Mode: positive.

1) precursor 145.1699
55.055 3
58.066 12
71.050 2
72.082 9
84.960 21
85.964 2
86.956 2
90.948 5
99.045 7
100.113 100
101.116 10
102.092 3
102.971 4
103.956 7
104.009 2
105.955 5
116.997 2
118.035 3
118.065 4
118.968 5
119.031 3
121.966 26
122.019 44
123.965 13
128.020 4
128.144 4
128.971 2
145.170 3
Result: C8H21N2+; most likely C8H20N2 as [M+H]+. No structure assigned. Class: Organonitrogen compounds. RT 0.1 min.
Assigned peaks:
- 145.170 = C8H21N2+ (precursor)
- 128.144 = C8H18N+ loss of NH3
- 100.113 = C6H14N+ loss of C2H7N
- 72.082 = C4H10N+ loss of C4H11N
- 58.066 = C3H8N+ loss of C5H13N

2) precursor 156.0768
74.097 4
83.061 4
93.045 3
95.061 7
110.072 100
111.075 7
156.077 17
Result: C6H9N3O2, seen as [M+H]+; assigned to histidine, NC(Cc1c[nH]cn1)C(=O)O. Class: Carboxylic acids and derivatives. RT 0.2 min.
Ranked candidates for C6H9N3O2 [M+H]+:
- histidine, NC(Cc1c[nH]cn1)C(=O)O: 0.91
- not listed: 0.09
Assigned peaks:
- 156.077 = C6H10N3O2+ (precursor)
- 110.072 = C5H8N3+ histidine immonium
- 95.061 = C5H7N2+ loss of CH3NO2

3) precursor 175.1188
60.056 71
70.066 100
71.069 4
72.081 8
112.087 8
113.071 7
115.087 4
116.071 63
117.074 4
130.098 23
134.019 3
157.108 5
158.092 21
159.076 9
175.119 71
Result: The ion is C6H15N4O2+. Class: Carboxylic acids and derivatives. RT 0.2 min.
Assigned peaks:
- 175.119 = C6H15N4O2+ (precursor)
- 158.092 = C6H12N3O2+ loss of NH3
- 157.108 = C6H13N4O+ loss of H2O
- 130.098 = C5H12N3O+ loss of CH3NO
- 116.071 = C5H10NO2+ loss of CH5N3
- 115.087 = C5H11N2O+ loss of CH4N2O
- 113.071 = C5H9N2O+ loss of CH6N2O
- 112.087 = C5H10N3+ loss of CH5NO2
- 72.081 = C4H10N+
- 70.066 = C4H8N+

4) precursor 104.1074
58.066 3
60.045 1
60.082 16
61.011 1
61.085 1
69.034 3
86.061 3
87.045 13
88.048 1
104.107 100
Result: The ion is C5H14NO+. Class: Organonitrogen compounds. Possibly formed in the source. RT 0.2 min.
Assigned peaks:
- 104.107 = C5H14NO+ (precursor)
- 60.082 = C3H10N+ loss of C2H4O
- 60.045 = C2H6NO+ loss of C3H8
- 58.066 = C3H8N+ loss of C2H6O

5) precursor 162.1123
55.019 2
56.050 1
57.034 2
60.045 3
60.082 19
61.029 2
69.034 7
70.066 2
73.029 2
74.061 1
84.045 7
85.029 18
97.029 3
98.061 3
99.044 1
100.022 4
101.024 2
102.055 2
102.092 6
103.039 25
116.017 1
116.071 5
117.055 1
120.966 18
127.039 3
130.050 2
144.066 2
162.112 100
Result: The ion is C7H16NO3+. RT 0.3 min.
Assigned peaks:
- 162.112 = C7H16NO3+ (precursor)
- 116.071 = C5H10NO2+ loss of C2H6O
- 103.039 = C4H7O3+ loss of C3H9N
- 102.092 = C5H12NO+ loss of C2H4O2
- 102.055 = C4H8NO2+ loss of C3H8O
- 99.044 = C5H7O2+ loss of C2H9NO
- 98.061 = C5H8NO+ loss of C2H8O2
- 85.029 = C4H5O2+ loss of C3H11NO
- 84.045 = C4H6NO+ loss of C3H10O2
- 74.061 = C3H8NO+ loss of C4H8O2
- 73.029 = C3H5O2+ loss of C4H11NO
- 70.066 = C4H8N+ loss of C3H8O3
- 69.034 = C4H5O+ loss of C3H11NO2
- 61.029 = C2H5O2+
- 60.082 = C3H10N+
- 60.045 = C2H6NO+
- 57.034 = C3H5O+
- 55.019 = C3H3O+

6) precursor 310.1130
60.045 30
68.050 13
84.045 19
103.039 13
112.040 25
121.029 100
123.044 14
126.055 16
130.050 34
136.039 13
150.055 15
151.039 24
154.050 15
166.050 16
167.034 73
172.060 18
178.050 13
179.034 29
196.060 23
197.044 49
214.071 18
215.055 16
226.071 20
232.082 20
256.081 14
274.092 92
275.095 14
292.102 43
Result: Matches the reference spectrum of N-acetylneuraminate. Formula C11H19NO9, ion [M+H]+, structure CC(O)=NC1C(O)CC(O)(C(=O)O)OC1C(O)C(O)CO. Alternative with the same formula: Aceneuramic acid (CC(=O)NC(C(O)CC(=O)C(=O)O)C(O)C(O)C(O)CO). Compound class: Organooxygen compounds. RT 0.3 min.
Assigned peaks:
- 274.092 = C11H16NO7+ loss of 2 H2O
- 256.081 = C11H14NO6+ loss of 3 H2O
- 232.082 = C9H14NO6+ loss of C2H6O3
- 226.071 = C10H12NO5+ loss of CH8O4
- 215.055 = C9H11O6+ loss of C2H9NO3
- 214.071 = C9H12NO5+ loss of C2H8O4
- 197.044 = C9H9O5+
- 196.060 = C9H10NO4+
- 179.034 = C9H7O4+
- 178.050 = C9H8NO3+
- 172.060 = C7H10NO4+
- 167.034 = C8H7O4+
- 166.050 = C8H8NO3+
- 154.050 = C7H8NO3+
- 151.039 = C8H7O3+
- 150.055 = C8H8NO2+
- 136.039 = C7H6NO2+
- 130.050 = C5H8NO3+
- 126.055 = C6H8NO2+
- 123.044 = C7H7O2+
- 121.029 = C7H5O2+
- 112.040 = C5H6NO2+
- 103.039 = C4H7O3+
- 84.045 = C4H6NO+
- 68.050 = C4H6N+
- 60.045 = C2H6NO+

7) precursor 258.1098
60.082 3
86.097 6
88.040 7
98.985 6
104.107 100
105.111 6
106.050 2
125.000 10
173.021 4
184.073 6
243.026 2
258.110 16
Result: No confident match or formula. RT 0.3 min.

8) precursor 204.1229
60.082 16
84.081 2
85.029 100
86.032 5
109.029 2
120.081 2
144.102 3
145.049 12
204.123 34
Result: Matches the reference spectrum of Acetylcarnitine. Formula C9H18NO4, ion [M]+, structure CC(=O)OC(CC(=O)O)C[N+](C)(C)C. Shorthand CAR 2:0. (Lipids and lipid-like molecules > Fatty Acyls). RT 0.3 min.
Assigned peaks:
- 204.123 = C9H18NO4+ (precursor)
- 145.049 = C6H9O4+ loss of C3H9N
- 144.102 = C7H14NO2+ loss of C2H4O2
- 85.029 = C4H5O2+ acylcarnitine marker
- 60.082 = C3H10N+ protonated trimethylamine

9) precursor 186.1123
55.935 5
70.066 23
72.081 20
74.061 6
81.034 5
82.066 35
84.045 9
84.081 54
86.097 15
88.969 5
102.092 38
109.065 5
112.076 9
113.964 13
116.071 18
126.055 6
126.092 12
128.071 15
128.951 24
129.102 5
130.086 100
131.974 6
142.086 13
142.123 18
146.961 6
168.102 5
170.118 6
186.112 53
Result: The ion is C9H16NO3+. RT 0.3 min.
Assigned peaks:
- 186.112 = C9H16NO3+ (precursor)
- 168.102 = C9H14NO2+ loss of H2O
- 142.123 = C8H16NO+ loss of CO2
- 142.086 = C7H12NO2+ loss of C2H4O
- 130.086 = C6H12NO2+ loss of C3H4O
- 128.071 = C6H10NO2+ loss of C3H6O
- 126.092 = C7H12NO+ loss of C2H4O2
- 126.055 = C6H8NO2+ loss of C3H8O
- 116.071 = C5H10NO2+ loss of C4H6O
- 112.076 = C6H10NO+ loss of C3H6O2
- 109.065 = C7H9O+ loss of C2H7NO2
- 102.092 = C5H12NO+ loss of C4H4O2
- 86.097 = C5H12N+
- 84.081 = C5H10N+
- 84.045 = C4H6NO+
- 82.066 = C5H8N+
- 81.034 = C5H5O+
- 74.061 = C3H8NO+
- 72.081 = C4H10N+
- 70.066 = C4H8N+

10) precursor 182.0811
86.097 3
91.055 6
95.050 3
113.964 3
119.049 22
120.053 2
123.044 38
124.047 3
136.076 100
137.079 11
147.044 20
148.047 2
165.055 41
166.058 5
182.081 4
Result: Level 2: Tyrosine | C9H11NO3 | [M+H]+ | NC(Cc1ccc(O)cc1)C(=O)O. Belongs to Organic acids and derivatives / Carboxylic acids and derivatives. RT 0.3 min.
Assigned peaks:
- 182.081 = C9H12NO3+ (precursor)
- 165.055 = C9H9O3+ loss of NH3
- 147.044 = C9H7O2+ loss of H2O + NH3
- 136.076 = C8H10NO+ loss of CH2O2
- 123.044 = C7H7O2+ loss of C2H5NO
- 119.049 = C8H7O+ loss of CH5NO2
- 95.050 = C6H7O+ loss of C3H5NO2
- 91.055 = C7H7+ loss of C2H5NO3

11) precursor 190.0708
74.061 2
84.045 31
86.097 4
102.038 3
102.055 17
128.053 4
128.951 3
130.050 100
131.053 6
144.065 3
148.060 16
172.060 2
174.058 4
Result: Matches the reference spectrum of N-acetyl-dl-glutamic acid. Formula C7H11NO5, ion [M+H]+, structure CC(=O)NC(CCC(=O)O)C(=O)O. Compound class: Carboxylic acids and derivatives. RT 0.4 min.
Assigned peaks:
- 172.060 = C7H10NO4+ loss of H2O
- 148.060 = C5H10NO4+ loss of C2H2O
- 144.065 = C6H10NO3+ loss of CH2O2
- 130.050 = C5H8NO3+ loss of C2H4O2
- 102.055 = C4H8NO2+ loss of C3H4O3
- 84.045 = C4H6NO+

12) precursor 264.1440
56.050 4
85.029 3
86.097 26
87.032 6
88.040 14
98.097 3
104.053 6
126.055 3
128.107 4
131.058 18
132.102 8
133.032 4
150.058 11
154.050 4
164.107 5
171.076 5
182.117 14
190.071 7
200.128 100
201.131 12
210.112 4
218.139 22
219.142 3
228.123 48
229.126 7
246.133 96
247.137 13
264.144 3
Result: C11H22NO6+; most likely C11H21NO6 as [M+H]+. No structure assigned. Class: Carboxylic acids and derivatives. RT 0.4 min.
Ranked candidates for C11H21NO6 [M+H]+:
- CC(C)CC(NCC(=O)C(O)C(O)CO)C(=O)O: 0.19
- CC(C)CC(NCC1(O)OCC(O)C1O)C(=O)O (in silico): 0.06
- not listed: 0.75
Assigned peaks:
- 264.144 = C11H22NO6+ (precursor)
- 246.133 = C11H20NO5+ loss of H2O
- 228.123 = C11H18NO4+ loss of 2 H2O
- 218.139 = C10H20NO4+ loss of CH2O2
- 200.128 = C10H18NO3+ loss of CH2O2 + H2O
- 190.071 = C7H12NO5+ loss of C4H10O
- 182.117 = C10H16NO2+ loss of CH6O4
- 164.107 = C10H14NO+
- 132.102 = C6H14NO2+
- 88.040 = C3H6NO2+
- 86.097 = C5H12N+

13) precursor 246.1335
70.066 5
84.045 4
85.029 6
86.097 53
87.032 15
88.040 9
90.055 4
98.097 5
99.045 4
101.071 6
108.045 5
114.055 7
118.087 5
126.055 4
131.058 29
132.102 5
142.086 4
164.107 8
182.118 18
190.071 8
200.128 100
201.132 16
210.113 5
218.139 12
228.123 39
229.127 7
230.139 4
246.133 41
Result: The ion is C11H20NO5+. Class: Carboxylic acids and derivatives. RT 0.4 min.
Assigned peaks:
- 246.133 = C11H20NO5+ (precursor)
- 228.123 = C11H18NO4+ loss of H2O
- 218.139 = C10H20NO4+ loss of CO
- 210.113 = C11H16NO3+ loss of 2 H2O
- 200.128 = C10H18NO3+ loss of CH2O2
- 190.071 = C7H12NO5+ loss of C4H8
- 182.118 = C10H16NO2+ loss of CH2O2 + H2O
- 164.107 = C10H14NO+ loss of CH6O4
- 142.086 = C7H12NO2+
- 132.102 = C6H14NO2+
- 126.055 = C6H8NO2+
- 118.087 = C5H12NO2+
- 114.055 = C5H8NO2+
- 108.045 = C6H6NO+
- 99.045 = C5H7O2+
- 98.097 = C6H12N+
- 90.055 = C3H8NO2+
- 88.040 = C3H6NO2+
- 86.097 = C5H12N+
- 85.029 = C4H5O2+
- 84.045 = C4H6NO+
- 70.066 = C4H8N+

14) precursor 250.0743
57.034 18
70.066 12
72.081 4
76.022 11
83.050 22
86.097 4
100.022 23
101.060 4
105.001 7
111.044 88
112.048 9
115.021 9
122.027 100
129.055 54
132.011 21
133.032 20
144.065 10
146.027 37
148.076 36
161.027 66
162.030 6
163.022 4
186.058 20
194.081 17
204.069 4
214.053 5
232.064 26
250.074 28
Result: C9H16NO5S+; most likely C9H15NO5S as [M+H]+. No structure assigned. Class: Carboxylic acids and derivatives. RT 0.4 min.
Ranked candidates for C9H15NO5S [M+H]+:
- CCC(=O)CC(SCC(N)C(=O)O)C(=O)O (in silico): 0.12
- not listed: 0.88
Assigned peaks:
- 250.074 = C9H16NO5S+ (precursor)
- 232.064 = C9H14NO4S+ loss of H2O
- 214.053 = C9H12NO3S+ loss of 2 H2O
- 204.069 = C8H14NO3S+ loss of CH2O2
- 186.058 = C8H12NO2S+ loss of CH2O2 + H2O
- 161.027 = C6H9O3S+ loss of C3H7NO2
- 148.076 = C9H10NO+
- 146.027 = C5H8NO2S+
- 144.065 = C6H10NO3+
- 133.032 = C5H9O2S+
- 132.011 = C4H6NO2S+
- 129.055 = C6H9O3+
- 122.027 = C3H8NO2S+
- 115.021 = C5H7OS+
- 111.044 = C6H7O2+
- 105.001 = C3H5O2S+
- 100.022 = C4H6NS+
- 86.097 = C5H12N+
- 83.050 = C5H7O+
- 76.022 = C2H6NS+
- 70.066 = C4H8N+
- 57.034 = C3H5O+

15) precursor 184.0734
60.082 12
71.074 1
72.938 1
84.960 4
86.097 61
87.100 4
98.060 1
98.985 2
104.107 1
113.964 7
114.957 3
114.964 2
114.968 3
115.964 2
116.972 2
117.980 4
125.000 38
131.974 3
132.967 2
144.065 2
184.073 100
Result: [M+H]+ of Phosphocholine (C5H14NO4P); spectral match. C[N+](C)(C)CCOP(=O)([O-])O. Compound class: Organic nitrogen compounds > Organonitrogen compounds. RT 0.4 min.
Assigned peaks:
- 184.073 = C5H15NO4P+ (precursor)
- 125.000 = C2H6O4P+ loss of C3H9N
- 98.985 = H4O4P+ loss of C5H11N
- 86.097 = C5H12N+ loss of H3PO4
- 60.082 = C3H10N+ protonated trimethylamine

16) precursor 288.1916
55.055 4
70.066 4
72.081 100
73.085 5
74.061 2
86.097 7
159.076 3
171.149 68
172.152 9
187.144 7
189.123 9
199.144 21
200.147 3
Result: C13H26N3O4+; most likely C13H25N3O4 as [M+H]+. No structure assigned. RT 0.5 min.
Ranked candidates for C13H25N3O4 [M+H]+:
- Val-Val-Ala, CC(NC(=O)C(NC(=O)C(N)C(C)C)C(C)C)C(=O)O: 0.27
- Val-Ala-Val, CC(NC(=O)C(N)C(C)C)C(=O)NC(C(=O)O)C(C)C: 0.07
- not listed: 0.66
Assigned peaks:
- 199.144 = C10H19N2O2+ loss of C3H7NO2
- 189.123 = C8H17N2O3+ loss of C5H9NO
- 187.144 = C9H19N2O2+
- 171.149 = C9H19N2O+
- 86.097 = C5H12N+
- 72.081 = C4H10N+

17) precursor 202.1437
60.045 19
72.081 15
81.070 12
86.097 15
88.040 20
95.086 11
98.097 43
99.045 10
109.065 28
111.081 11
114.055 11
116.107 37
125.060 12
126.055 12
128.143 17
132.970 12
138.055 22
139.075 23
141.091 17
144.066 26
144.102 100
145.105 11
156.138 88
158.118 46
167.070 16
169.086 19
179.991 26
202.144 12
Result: C10H20NO3+; most likely C10H19NO3 as [M+H]+. No structure assigned. Class: Carboxylic acids and derivatives. RT 0.5 min.
Ranked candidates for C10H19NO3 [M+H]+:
- CC(=O)CC(C)NC(C(=O)O)C(C)C: 0.16
- CC(=O)CCNC(CC(C)C)C(=O)O (in silico): 0.06
- not listed: 0.78
Assigned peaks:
- 202.144 = C10H20NO3+ (precursor)
- 158.118 = C8H16NO2+ loss of C2H4O
- 156.138 = C9H18NO+ loss of CH2O2
- 144.102 = C7H14NO2+ loss of C3H6O
- 144.066 = C6H10NO3+ loss of C4H10
- 141.091 = C8H13O2+ loss of C2H7NO
- 139.075 = C8H11O2+ loss of C2H9NO
- 128.143 = C8H18N+ loss of C2H2O3
- 125.060 = C7H9O2+ loss of C3H11NO
- 116.107 = C6H14NO+ loss of C4H6O2
- 114.055 = C5H8NO2+ loss of C5H12O
- 111.081 = C7H11O+ loss of C3H9NO2
- 109.065 = C7H9O+ loss of C3H11NO2
- 99.045 = C5H7O2+
- 98.097 = C6H12N+
- 95.086 = C7H11+
- 88.040 = C3H6NO2+
- 86.097 = C5H12N+
- 81.070 = C6H9+
- 72.081 = C4H10N+
- 60.045 = C2H6NO+

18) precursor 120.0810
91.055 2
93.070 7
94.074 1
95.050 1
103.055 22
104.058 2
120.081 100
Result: The ion is C8H10N+. Possibly formed in the source. RT 0.5 min.
Assigned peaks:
- 120.081 = C8H10N+ (precursor)
- 103.055 = C8H7+ loss of NH3
- 93.070 = C7H9+ loss of HCN
- 91.055 = C7H7+ loss of CH3N

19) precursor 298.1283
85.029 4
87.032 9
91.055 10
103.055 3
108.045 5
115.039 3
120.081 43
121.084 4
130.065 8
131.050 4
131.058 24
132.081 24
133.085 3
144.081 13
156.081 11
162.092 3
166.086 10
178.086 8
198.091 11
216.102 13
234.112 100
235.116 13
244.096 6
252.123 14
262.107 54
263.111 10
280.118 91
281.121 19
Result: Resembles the [M+H]+ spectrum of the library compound (O=CC(NC(Cc1ccccc1)C(=O)O)C(O)C(O)C(O)CO, m/z 328.1391); the precursor differs by -CH2O. That gives C14H19NO6 ([M+H]+). Treat the relationship as a lead only. RT 0.5 min.
Assigned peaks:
- 280.118 = C14H18NO5+ loss of H2O
- 262.107 = C14H16NO4+ loss of 2 H2O
- 252.123 = C13H18NO4+ loss of CH2O2
- 244.096 = C14H14NO3+ loss of 3 H2O
- 234.112 = C13H16NO3+ loss of CH2O2 + H2O
- 216.102 = C13H14NO2+ loss of CH6O4
- 198.091 = C13H12NO+
- 178.086 = C10H12NO2+
- 166.086 = C9H12NO2+
- 162.092 = C10H12NO+
- 156.081 = C11H10N+
- 144.081 = C10H10N+
- 132.081 = C9H10N+
- 131.050 = C9H7O+
- 130.065 = C9H8N+
- 120.081 = C8H10N+
- 103.055 = C8H7+
- 91.055 = C7H7+
- 85.029 = C4H5O2+

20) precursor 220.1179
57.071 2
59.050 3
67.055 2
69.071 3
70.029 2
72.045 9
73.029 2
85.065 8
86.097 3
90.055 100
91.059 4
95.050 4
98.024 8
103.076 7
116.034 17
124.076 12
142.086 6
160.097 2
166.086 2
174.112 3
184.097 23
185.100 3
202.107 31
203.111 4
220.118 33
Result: Neutral formula C9H17NO5 ([M+H]+); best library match pantothenic acid, SMILES CC(C)(CO)C(O)C(=O)NCCC(=O)O. (Organic oxygen compounds / Organooxygen compounds). RT 0.6 min.
Assigned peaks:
- 220.118 = C9H18NO5+ (precursor)
- 202.107 = C9H16NO4+ loss of H2O
- 184.097 = C9H14NO3+ loss of 2 H2O
- 174.112 = C8H16NO3+ loss of CH2O2
- 166.086 = C9H12NO2+ loss of 3 H2O
- 160.097 = C7H14NO3+ loss of C2H4O2
- 142.086 = C7H12NO2+ loss of C2H6O3
- 124.076 = C7H10NO+ loss of C2H8O4
- 116.034 = C4H6NO3+
- 103.076 = C5H11O2+
- 98.024 = C4H4NO2+
- 95.050 = C6H7O+
- 90.055 = C3H8NO2+
- 86.097 = C5H12N+
- 85.065 = C5H9O+
- 73.029 = C3H5O2+
- 72.045 = C3H6NO+
- 70.029 = C3H4NO+
- 69.071 = C5H9+
- 67.055 = C5H7+
- 59.050 = C3H7O+
- 57.071 = C4H9+

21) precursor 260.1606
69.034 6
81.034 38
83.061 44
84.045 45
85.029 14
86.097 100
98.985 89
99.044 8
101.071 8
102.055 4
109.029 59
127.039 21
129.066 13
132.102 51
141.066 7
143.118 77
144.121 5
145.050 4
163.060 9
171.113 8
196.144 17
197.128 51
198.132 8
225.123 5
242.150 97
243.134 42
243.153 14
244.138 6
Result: C11H22N3O4+; most likely C11H21N3O4 as [M+H]+. No structure assigned. Class: Carboxylic acids and derivatives. RT 0.6 min.
Ranked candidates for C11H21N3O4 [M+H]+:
- Gln-Leu, CC(C)CC(NC(=O)C(N)CCC(N)=O)C(=O)O: 0.15
- not listed: 0.85
Assigned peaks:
- 243.134 = C11H19N2O4+ loss of NH3
- 242.150 = C11H20N3O3+ loss of H2O
- 225.123 = C11H17N2O3+ loss of H2O + NH3
- 197.128 = C10H17N2O2+ loss of CH5NO2
- 196.144 = C10H18N3O+ loss of CH2O2 + H2O
- 171.113 = C8H15N2O2+ loss of C3H7NO2
- 145.050 = C6H9O4+
- 143.118 = C7H15N2O+
- 141.066 = C6H9N2O2+
- 132.102 = C6H14NO2+
- 129.066 = C5H9N2O2+
- 127.039 = C6H7O3+
- 109.029 = C6H5O2+
- 102.055 = C4H8NO2+
- 101.071 = C4H9N2O+
- 99.044 = C5H7O2+
- 86.097 = C5H12N+
- 85.029 = C4H5O2+
- 84.045 = C4H6NO+
- 83.061 = C4H7N2+
- 81.034 = C5H5O+
- 69.034 = C4H5O+

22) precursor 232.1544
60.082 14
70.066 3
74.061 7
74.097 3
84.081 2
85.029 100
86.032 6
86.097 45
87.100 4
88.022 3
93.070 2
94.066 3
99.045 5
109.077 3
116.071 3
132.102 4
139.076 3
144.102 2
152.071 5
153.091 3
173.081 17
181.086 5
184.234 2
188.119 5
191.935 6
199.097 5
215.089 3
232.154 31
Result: Level 3: CAR 4:0 | C11H21NO4 | [M+H]+. RT 0.7 min.
Assigned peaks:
- 232.154 = C11H22NO4+ (precursor)
- 173.081 = C8H13O4+ loss of C3H9N
- 152.071 = C8H10NO2+ loss of C3H12O2
- 132.102 = C6H14NO2+
- 99.045 = C5H7O2+
- 86.097 = C5H12N+
- 85.029 = C4H5O2+
- 74.061 = C3H8NO+
- 60.082 = C3H10N+

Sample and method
Species: Homo sapiens
Acquired on: Q Exactive
Study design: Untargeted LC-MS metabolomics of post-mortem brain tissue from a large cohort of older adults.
Sample: material: brain tissue
Title: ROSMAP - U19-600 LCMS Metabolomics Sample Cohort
